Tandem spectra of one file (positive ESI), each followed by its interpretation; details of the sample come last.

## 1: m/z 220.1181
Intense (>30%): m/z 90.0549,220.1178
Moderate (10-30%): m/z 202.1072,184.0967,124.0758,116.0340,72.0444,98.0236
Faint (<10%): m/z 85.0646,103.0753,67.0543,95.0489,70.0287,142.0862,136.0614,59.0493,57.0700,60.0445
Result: Putatively pantothenic acid (C9H17NO5, [M+H]+): CC(C)(CO)C(O)C(=O)NCCC(=O)O. Elutes at 2.9 min.

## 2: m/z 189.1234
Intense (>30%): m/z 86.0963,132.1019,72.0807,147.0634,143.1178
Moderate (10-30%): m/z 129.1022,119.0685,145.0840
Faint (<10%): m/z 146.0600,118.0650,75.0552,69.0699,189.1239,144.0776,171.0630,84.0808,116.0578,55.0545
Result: Formula C8H16N2O3, ion [M+H]+. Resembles Gly-Ile (CCC(C)C(NC(=O)CN)C(=O)O) but not peak for peak; possibly an isomer. Alternative with the same formula: Gly-Leu (CC(C)CC(NC(=O)CN)C(=O)O). Elutes at 2.9 min.

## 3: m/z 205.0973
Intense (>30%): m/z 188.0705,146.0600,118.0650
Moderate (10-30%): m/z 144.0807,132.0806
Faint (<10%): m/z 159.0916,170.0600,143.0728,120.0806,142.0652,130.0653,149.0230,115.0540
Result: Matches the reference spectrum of Tryptophan. Formula C11H12N2O2, ion [M+H]+, structure NC(Cc1c[nH]c2ccccc12)C(=O)O. Elutes at 2.9 min.

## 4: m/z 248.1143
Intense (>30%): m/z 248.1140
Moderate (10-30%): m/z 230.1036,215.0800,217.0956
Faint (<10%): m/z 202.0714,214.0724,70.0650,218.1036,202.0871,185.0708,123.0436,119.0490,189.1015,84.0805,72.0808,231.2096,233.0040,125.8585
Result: Main product ions: 230.1036 C11H12N5O+, 214.0724 C10H8N5O+, 202.0714 C9H8N5O+, 70.0650 C4H8N+. Likely formula C11H13N5O2 ([M+H]+, ion C11H14N5O2+). Estimated probability 0.76. Elutes at 2.9 min.
Chance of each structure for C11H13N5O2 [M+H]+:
CC(CO)c1cn2c3nc[nH]c3c(=O)n(C)c2n1 (in silico): 0.17
something else: 0.83

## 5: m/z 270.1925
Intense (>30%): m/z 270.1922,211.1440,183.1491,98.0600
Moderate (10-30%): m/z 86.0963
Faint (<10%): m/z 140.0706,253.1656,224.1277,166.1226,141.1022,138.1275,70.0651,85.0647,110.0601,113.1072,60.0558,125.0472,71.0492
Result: Fragment formulas: 253.1656 C12H21N4O2+, 211.1440 C11H19N2O2+, 183.1491 C10H19N2O+, 140.0706 C7H10NO2+, 98.0600 C5H8NO+, 86.0963 C5H12N+. Likely formula C12H23N5O2 ([M+H]+, ion C12H24N5O2+). Estimated probability 0.99. Elutes at 2.9 min.
Chance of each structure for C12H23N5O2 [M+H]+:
cyclo(L-Leu-Arg), CC(C)CC1NC(=O)C(CCCNC(=N)N)NC1=O: 0.44
CCC(C)C1NC(=O)C(CCCNC(=N)N)NC1=O (in silico): 0.07
something else: 0.49

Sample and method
Species: Mus musculus
MS platform: Q Exactive
Study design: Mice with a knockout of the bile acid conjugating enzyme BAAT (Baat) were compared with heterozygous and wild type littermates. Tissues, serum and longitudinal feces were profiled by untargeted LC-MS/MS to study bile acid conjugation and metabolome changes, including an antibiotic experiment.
Genotype: Baat knockout
Material: feces
Extract: 70% methanol
Study: BAAT knockout mouse metabolome
Accession: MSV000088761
